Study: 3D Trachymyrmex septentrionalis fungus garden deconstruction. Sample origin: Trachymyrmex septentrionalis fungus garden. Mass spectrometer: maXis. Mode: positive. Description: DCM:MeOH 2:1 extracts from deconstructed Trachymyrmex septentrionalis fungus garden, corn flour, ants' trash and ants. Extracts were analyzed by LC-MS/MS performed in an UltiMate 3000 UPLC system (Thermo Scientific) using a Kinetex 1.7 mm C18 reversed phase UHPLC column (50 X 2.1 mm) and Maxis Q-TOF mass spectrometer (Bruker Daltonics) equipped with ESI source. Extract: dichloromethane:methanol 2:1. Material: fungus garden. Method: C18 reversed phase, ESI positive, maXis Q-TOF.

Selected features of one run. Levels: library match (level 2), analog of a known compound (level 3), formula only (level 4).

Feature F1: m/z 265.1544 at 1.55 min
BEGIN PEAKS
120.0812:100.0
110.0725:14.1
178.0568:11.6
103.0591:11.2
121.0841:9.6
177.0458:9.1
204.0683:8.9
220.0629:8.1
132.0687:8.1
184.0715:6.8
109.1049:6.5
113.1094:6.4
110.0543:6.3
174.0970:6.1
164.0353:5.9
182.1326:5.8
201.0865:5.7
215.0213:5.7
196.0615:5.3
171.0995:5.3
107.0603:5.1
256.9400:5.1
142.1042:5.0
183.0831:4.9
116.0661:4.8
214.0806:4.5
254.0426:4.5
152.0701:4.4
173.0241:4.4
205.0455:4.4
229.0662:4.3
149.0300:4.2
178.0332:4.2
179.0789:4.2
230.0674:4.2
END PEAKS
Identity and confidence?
C14H21N2O3+; most likely C14H20N2O3 as [M+H]+. No structure assigned. Likely class: Carboxylic acids and derivatives.
Assigned peaks: 107.0603 C6H7N2+ loss of C8H14O3 | 120.0812 C8H10N+ loss of C6H11NO3 | 152.0701 C8H10NO2+ loss of C6H11NO | 164.0353 C8H6NO3+ loss of C6H15N

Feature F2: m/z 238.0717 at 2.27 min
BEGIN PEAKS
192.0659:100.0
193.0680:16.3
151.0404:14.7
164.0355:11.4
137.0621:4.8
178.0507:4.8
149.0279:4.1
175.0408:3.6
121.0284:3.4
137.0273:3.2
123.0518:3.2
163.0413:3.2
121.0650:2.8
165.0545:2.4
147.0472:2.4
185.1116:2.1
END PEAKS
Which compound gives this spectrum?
C11H12NO5+; most likely C11H11NO5 as [M+H]+. No structure assigned. Likely class: Carboxylic acids and derivatives.
Structure candidates for C11H11NO5 [M+H]+, most likely first: CC(C(=O)O)N1Cc2c(O)cc(O)cc2C1=O (in silico), p=19% | something else, p=81%
Assigned peaks: 151.0404 C8H7O3+ loss of C3H5NO2 | 164.0355 C8H6NO3+ loss of C3H6O2 | 178.0507 C9H8NO3+ loss of C2H4O2 | 192.0659 C10H10NO3+ loss of CH2O2

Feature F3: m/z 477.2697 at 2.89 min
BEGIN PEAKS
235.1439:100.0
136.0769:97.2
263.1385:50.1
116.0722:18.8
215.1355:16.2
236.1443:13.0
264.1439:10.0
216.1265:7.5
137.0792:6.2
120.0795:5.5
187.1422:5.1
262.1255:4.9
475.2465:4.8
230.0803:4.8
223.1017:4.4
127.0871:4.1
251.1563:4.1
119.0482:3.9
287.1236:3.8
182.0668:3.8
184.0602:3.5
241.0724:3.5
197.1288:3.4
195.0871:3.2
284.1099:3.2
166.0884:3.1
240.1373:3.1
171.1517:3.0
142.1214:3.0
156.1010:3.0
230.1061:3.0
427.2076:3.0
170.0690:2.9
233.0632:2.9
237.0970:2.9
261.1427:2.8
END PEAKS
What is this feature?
C24H37N4O6+; most likely C24H36N4O6 as [M+H]+. No structure assigned. Likely class: Carboxylic acids and derivatives.
Structure candidates for C24H36N4O6 [M+H]+, most likely first: CC(C)C(NC(=O)C(N)Cc1ccc(O)cc1)C(=O)NC(C(=O)N1CCCC1C(=O)O)C(C)C (in silico), p=19% | something else, p=81%
Assigned peaks: 127.0871 C6H11N2O+ | 136.0769 C8H10NO+ | 235.1439 C13H19N2O2+ | 251.1563 C17H19N2+ | 263.1385 C14H19N2O3+

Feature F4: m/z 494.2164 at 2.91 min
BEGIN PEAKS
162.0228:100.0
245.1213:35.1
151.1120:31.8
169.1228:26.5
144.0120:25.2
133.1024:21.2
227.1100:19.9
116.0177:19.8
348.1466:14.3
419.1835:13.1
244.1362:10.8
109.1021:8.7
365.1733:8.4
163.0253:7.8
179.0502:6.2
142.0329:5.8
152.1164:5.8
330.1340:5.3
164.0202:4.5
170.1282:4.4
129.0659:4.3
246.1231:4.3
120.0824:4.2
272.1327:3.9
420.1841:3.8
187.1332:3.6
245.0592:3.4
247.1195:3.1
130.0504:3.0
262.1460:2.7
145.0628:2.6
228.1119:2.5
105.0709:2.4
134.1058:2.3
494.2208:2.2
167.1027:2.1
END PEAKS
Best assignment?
C20H36N3O9S+; most likely C20H35N3O9S as [M+H]+. No structure assigned. Likely class: Carboxylic acids and derivatives.
Structure candidates for C20H35N3O9S [M+H]+, most likely first: NC(CCC(=O)NC(CSC(CCCCCCCO)CC(=O)O)C(=O)NCC(=O)O)C(=O)O (in silico), p=18% | something else, p=82%
Assigned peaks: 109.1021 C8H13+ | 116.0177 C4H6NOS+ | 129.0659 C5H9N2O2+ | 133.1024 C10H13+ | 142.0329 C6H8NOS+ | 144.0120 C5H6NO2S+ | 151.1120 C10H15O+ | 162.0228 C5H8NO3S+ | 164.0202 C4H6NO6+ | 169.1228 C10H17O2+ | 227.1100 C12H19O2S+ | 244.1362 C12H22NO2S+ | 245.1213 C12H21O3S+ | 419.1835 C18H31N2O7S+ loss of C2H5NO2 | 494.2208 C20H36N3O9S+ precursor

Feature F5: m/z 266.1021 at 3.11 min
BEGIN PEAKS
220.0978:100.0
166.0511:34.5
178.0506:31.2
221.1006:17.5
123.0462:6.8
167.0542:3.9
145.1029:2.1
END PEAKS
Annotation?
C13H16NO5+; most likely C13H15NO5 as [M+H]+. No structure assigned. Likely class: Carboxylic acids and derivatives.
Structure candidates for C13H15NO5 [M+H]+, most likely first: CC(C)C(C(=O)O)N1Cc2c(O)cc(O)cc2C1=O (in silico), p=13% | Meyeroguilline A, O=C(O)CCCCN1Cc2c(O)cc(O)cc2C1=O, p=5% | CCCC(C(=O)O)N1Cc2c(O)cc(O)cc2C1=O (in silico), p=4% | something else, p=78%
Assigned peaks: 166.0511 C8H8NO3+ loss of C5H8O2 | 178.0506 C9H8NO3+ loss of C4H8O2 | 220.0978 C12H14NO3+ loss of CH2O2

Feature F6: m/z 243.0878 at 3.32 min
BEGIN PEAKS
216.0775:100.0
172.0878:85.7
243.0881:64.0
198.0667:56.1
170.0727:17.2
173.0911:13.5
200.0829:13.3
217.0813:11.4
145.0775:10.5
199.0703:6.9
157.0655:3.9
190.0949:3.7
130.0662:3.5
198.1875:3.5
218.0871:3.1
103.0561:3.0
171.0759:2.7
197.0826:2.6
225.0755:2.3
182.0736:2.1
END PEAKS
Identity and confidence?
Neutral formula C12H10N4O2 ([M+H]+); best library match lumichrome, SMILES Cc1cc2nc3nc(O)nc(O)c3nc2cc1C. Belongs to Organoheterocyclic compounds / Pteridines and derivatives.
Assigned peaks: 130.0662 C9H8N+ loss of C3H3N3O2 | 145.0775 C9H9N2+ loss of C3H2N2O2 | 170.0727 C10H8N3+ loss of C2H3NO2 | 172.0878 C10H10N3+ loss of C2HNO2 | 197.0826 C11H9N4+ loss of CH2O2 | 198.0667 C11H8N3O+ loss of CH3NO | 200.0829 C11H10N3O+ loss of HNCO | 216.0775 C11H10N3O2+ loss of HCN | 243.0881 C12H11N4O2+ precursor

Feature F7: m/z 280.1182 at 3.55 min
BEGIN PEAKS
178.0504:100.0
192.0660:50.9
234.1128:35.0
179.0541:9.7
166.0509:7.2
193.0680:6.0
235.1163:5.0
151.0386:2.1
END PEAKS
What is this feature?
C14H18NO5+; most likely C14H17NO5 as [M+H]+. No structure assigned. Likely class: Carboxylic acids and derivatives.
Structure candidates for C14H17NO5 [M+H]+, most likely first: CC(C)CC(C(=O)O)N1Cc2c(O)cc(O)cc2C1=O (in silico), p=22% | something else, p=78%
Assigned peaks: 166.0509 C8H8NO3+ loss of C6H10O2 | 178.0504 C9H8NO3+ loss of C5H10O2 | 192.0660 C10H10NO3+ loss of C4H8O2 | 234.1128 C13H16NO3+ loss of CH2O2

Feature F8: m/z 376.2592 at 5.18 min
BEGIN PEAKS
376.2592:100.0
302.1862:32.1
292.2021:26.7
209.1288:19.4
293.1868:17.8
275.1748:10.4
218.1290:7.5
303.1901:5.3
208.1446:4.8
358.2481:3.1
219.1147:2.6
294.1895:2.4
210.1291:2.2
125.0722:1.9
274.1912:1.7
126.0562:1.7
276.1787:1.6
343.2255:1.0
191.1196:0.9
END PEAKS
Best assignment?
Ion formula C21H34N3O3+; adduct and structure open. Likely class: Benzene and substituted derivatives.
Assigned peaks: 125.0722 C6H9N2O+ | 126.0562 C6H8NO2+ | 208.1446 C11H18N3O+ loss of C10H16O2 | 209.1288 C11H17N2O2+ loss of C10H17NO | 218.1290 C12H16N3O+ loss of C9H18O2 | 219.1147 C12H15N2O2+ loss of C9H19NO | 274.1912 C16H24N3O+ loss of C5H10O2 | 275.1748 C16H23N2O2+ loss of C5H11NO | 292.2021 C16H26N3O2+ loss of C5H8O | 293.1868 C16H25N2O3+ loss of C5H9N | 302.1862 C17H24N3O2+ loss of C4H10O | 358.2481 C21H32N3O2+ loss of H2O | 376.2592 C21H34N3O3+ precursor

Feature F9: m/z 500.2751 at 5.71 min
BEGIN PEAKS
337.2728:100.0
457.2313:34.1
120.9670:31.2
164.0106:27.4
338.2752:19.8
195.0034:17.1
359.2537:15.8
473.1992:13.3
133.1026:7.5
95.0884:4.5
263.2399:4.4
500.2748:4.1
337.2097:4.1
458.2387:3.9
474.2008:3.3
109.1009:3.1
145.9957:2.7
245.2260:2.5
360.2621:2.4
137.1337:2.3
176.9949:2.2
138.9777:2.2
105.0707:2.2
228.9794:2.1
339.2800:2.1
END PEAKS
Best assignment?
[M+Na]+ of LPE 18:2, C23H44NO7P.
Assigned peaks: 133.1026 C10H13+ | 195.0034 C3H9NaO6P+ | 457.2313 C21H39NaO7P+ loss of C2H5N | 500.2748 C23H44NNaO7P+ precursor

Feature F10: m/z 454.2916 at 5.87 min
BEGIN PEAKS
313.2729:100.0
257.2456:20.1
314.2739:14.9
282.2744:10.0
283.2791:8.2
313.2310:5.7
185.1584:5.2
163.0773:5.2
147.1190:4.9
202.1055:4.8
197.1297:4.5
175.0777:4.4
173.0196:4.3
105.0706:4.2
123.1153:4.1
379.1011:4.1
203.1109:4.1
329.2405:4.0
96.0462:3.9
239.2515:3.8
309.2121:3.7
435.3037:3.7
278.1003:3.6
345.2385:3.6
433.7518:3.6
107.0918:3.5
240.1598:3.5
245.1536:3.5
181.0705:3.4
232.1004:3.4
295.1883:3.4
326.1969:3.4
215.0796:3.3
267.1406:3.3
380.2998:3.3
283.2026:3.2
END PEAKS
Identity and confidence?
Lipid: LPE 16:0 (C21H44NO7P, [M+H]+). The spectrum gives chain length, not branching or attachment site.
Assigned peaks: 105.0706 C8H9+ | 197.1297 C8H22O3P+ | 313.2729 C19H37O3+ loss of C2H8NO4P

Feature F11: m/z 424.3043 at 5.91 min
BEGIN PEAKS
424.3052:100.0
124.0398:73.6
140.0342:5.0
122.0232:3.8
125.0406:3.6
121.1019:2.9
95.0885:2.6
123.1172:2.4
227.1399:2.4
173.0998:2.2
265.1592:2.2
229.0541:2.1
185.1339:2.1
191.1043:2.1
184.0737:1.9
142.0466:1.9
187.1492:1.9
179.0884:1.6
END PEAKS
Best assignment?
Ion formula C24H42NO5+; adduct and structure open.
Assigned peaks: 122.0232 C6H4NO2+ | 124.0398 C6H6NO2+ | 140.0342 C6H6NO3+ | 424.3052 C24H42NO5+ precursor

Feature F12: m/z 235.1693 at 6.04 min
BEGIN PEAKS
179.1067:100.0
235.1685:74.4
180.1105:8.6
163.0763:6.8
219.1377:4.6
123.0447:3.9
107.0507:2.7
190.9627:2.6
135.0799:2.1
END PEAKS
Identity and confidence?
C15H22O2, seen as [M+H]+; assigned to 3,5-Ditert-butyl-4-hydroxybenzaldehyde, CC(C)(C)c1cc(C=O)cc(C(C)(C)C)c1O.
Structure candidates for C15H22O2 [M+H]+, most likely first: 3,5-Ditert-butyl-4-hydroxybenzaldehyde, CC(C)(C)c1cc(C=O)cc(C(C)(C)C)c1O, p=91% | 3,5-Di-tert-butylsalicylaldehyde, CC(C)(C)c1cc(C=O)c(O)c(C(C)(C)C)c1, p=5% | something else, p=4%
Assigned peaks: 163.0763 C10H11O2+ loss of C5H12 | 179.1067 C11H15O2+ from *c1cc(C=O)cc(C(C)(C)C)c1O | 219.1377 C14H19O2+ loss of CH4 | 235.1685 C15H23O2+ precursor

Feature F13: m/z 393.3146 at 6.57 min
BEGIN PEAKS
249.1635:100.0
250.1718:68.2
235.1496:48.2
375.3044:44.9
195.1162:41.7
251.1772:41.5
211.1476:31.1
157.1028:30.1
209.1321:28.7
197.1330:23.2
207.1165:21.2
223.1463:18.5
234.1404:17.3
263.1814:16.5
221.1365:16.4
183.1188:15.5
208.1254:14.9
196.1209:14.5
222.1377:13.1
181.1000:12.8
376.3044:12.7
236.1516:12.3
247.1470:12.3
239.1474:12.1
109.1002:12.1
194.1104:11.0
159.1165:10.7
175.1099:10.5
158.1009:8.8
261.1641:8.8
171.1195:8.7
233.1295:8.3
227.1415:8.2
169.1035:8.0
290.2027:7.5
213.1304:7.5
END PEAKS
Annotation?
Ion formula probably C28H41O+.
Assigned peaks: 157.1028 C12H13+ | 159.1165 C12H15+ | 194.1104 C15H14+• | 195.1162 C15H15+ loss of C13H26O | 197.1330 C15H17+ loss of C13H24O | 207.1165 C16H15+ loss of C12H26O | 208.1254 C16H16+• | 209.1321 C16H17+ loss of C12H24O | 211.1476 C16H19+ loss of C12H22O | 234.1404 C18H18+• | 235.1496 C18H19+ loss of C10H22O | 249.1635 C19H21+ loss of C9H20O | 250.1718 C19H22+• | 263.1814 C20H23+ loss of C8H18O | 375.3044 C28H39+ loss of H2O

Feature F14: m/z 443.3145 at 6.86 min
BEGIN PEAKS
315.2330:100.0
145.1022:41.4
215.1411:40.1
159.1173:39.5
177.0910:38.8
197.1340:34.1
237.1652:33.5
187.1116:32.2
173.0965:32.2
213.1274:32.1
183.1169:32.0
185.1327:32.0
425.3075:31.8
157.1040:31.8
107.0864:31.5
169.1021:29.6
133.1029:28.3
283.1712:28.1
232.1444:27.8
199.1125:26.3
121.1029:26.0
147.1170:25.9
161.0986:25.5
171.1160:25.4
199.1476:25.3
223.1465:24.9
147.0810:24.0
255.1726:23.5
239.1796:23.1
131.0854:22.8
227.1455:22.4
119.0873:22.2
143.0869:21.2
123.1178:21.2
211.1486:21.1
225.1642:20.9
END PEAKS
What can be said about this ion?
Ion formula C28H43O4+; adduct and structure open.
Assigned peaks: 107.0864 C8H11+ | 123.1178 C9H15+ | 131.0854 C10H11+ | 143.0869 C11H11+ | 145.1022 C11H13+ | 147.0810 C10H11O+ | 147.1170 C11H15+ | 159.1173 C12H15+ | 169.1021 C13H13+ | 173.0965 C12H13O+ | 177.0910 C11H13O2+ | 183.1169 C14H15+ | 185.1327 C14H17+ | 187.1116 C13H15O+ | 197.1340 C15H17+ | 199.1125 C14H15O+ | 199.1476 C15H19+ | 211.1486 C16H19+ | 213.1274 C15H17O+ | 225.1642 C17H21+ | 237.1652 C18H21+ | 239.1796 C18H23+ | 283.1712 C19H23O2+ loss of C9H20O2 | 315.2330 C21H31O2+ loss of C7H12O2 | 425.3075 C28H41O3+ loss of H2O

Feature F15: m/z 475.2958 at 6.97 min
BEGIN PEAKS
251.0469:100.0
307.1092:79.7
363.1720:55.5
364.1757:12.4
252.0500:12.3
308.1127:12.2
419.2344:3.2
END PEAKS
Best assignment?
C28H44O4P+; most likely C28H43O4P as [M+H]+. No structure assigned. Likely class: Organic phosphoric acids and derivatives.
Structure candidates for C28H43O4P [M+H]+, most likely first: bis(2,4-ditert-butylphenyl) hydrogen phosphate, CC(C)(C)c1ccc(OP(=O)(O)Oc2ccc(C(C)(C)C)cc2C(C)(C)C)c(C(C)(C)C)c1, p=30% | bis(2,6-ditert-butylphenyl) hydrogen phosphate, CC(C)(C)c1cccc(C(C)(C)C)c1OP(=O)(O)Oc1c(C(C)(C)C)cccc1C(C)(C)C, p=7% | CC(C)(C)CC(C)(C)c1ccc(OP(=O)(O)Oc2ccc(C(C)(C)CC(C)(C)C)cc2)cc1, p=4% | bis(3,5-ditert-butylphenyl) hydrogen phosphate, CC(C)(C)c1cc(OP(=O)(O)Oc2cc(C(C)(C)C)cc(C(C)(C)C)c2)cc(C(C)(C)C)c1, p=3% | something else, p=56%
Assigned peaks: 251.0469 C12H12O4P+ | 307.1092 C16H20O4P+ loss of C12H24 | 363.1720 C20H28O4P+ loss of C8H16

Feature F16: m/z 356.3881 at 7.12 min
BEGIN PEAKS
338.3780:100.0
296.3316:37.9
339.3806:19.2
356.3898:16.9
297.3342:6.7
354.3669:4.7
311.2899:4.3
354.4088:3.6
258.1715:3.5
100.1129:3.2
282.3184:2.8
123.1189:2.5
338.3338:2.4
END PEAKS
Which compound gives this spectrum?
C23H50NO+; most likely C23H49NO as [M+H]+. No structure assigned.
Assigned peaks: 296.3316 C20H42N+ loss of C3H8O | 338.3780 C23H48N+ loss of H2O | 356.3898 C23H50NO+ precursor

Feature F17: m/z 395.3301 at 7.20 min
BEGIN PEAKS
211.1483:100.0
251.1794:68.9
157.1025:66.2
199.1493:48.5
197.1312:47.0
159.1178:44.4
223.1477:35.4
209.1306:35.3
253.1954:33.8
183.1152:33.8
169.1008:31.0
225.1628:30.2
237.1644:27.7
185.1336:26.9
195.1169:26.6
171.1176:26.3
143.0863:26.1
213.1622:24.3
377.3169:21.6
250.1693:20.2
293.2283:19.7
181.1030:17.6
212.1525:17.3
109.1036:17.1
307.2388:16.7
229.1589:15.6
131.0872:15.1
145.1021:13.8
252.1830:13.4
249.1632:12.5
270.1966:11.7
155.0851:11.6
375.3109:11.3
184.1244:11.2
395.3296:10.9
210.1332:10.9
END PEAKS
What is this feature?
Ion formula C28H43O+; adduct and structure open. Likely class: Steroids and steroid derivatives.
Assigned peaks: 143.0863 C11H11+ | 145.1021 C11H13+ | 155.0851 C12H11+ | 157.1025 C12H13+ | 159.1178 C12H15+ | 169.1008 C13H13+ | 171.1176 C13H15+ | 181.1030 C14H13+ | 184.1244 C14H16+• | 185.1336 C14H17+ | 195.1169 C15H15+ | 199.1493 C15H19+ loss of C13H24O | 211.1483 C16H19+ loss of C12H24O | 223.1477 C17H19+ loss of C11H24O | 229.1589 C16H21O+ loss of C12H22 | 237.1644 C18H21+ loss of C10H22O | 251.1794 C19H23+ loss of C9H20O | 253.1954 C19H25+ loss of C9H18O | 293.2283 C22H29+ loss of C6H14O | 395.3296 C28H43O+ precursor

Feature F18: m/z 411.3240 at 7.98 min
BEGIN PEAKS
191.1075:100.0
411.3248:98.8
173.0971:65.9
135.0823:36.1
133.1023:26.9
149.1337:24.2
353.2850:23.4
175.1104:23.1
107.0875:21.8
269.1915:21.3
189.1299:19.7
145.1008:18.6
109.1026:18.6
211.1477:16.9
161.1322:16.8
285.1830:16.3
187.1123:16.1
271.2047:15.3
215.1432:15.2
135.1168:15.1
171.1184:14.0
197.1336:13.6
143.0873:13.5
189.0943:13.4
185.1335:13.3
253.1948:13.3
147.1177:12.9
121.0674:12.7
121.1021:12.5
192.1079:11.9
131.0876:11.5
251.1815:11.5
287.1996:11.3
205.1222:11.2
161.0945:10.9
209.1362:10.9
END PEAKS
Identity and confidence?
Ion formula C28H43O2+; adduct and structure open. Likely class: Steroids and steroid derivatives.
Structure candidates, most likely first: C=C(C=CC(C)C1CCC2C3C(=O)C=C4CC(O)CCC4(C)C3CCC12C)C(C)C as [M+H]+ (in silico), p=6% | Ergosterol peroxide, CC(C)C(C)C=CC(C)C1CCC2C1(C)CCC1C23C=CC2(CC(O)CCC12C)OO3 as [M+H-H2O]+, p=5% | something else, p=89%
Assigned peaks: 109.1026 C8H13+ | 121.1021 C9H13+ | 133.1023 C10H13+ | 135.1168 C10H15+ | 145.1008 C11H13+ | 147.1177 C11H15+ | 149.1337 C11H17+ | 161.1322 C12H17+ | 171.1184 C13H15+ | 173.0971 C12H13O+ | 185.1335 C14H17+ | 187.1123 C13H15O+ | 191.1075 C12H15O2+ | 197.1336 C15H17+ | 205.1222 C13H17O2+ | 211.1477 C16H19+ | 215.1432 C15H19O+ loss of C13H24O | 251.1815 C19H23+ loss of C9H20O2 | 253.1948 C19H25+ loss of C9H18O2 | 269.1915 C19H25O+ loss of C9H18O | 287.1996 C19H27O2+ loss of C9H16 | 353.2850 C25H37O+ loss of C3H6O | 411.3248 C28H43O2+ precursor
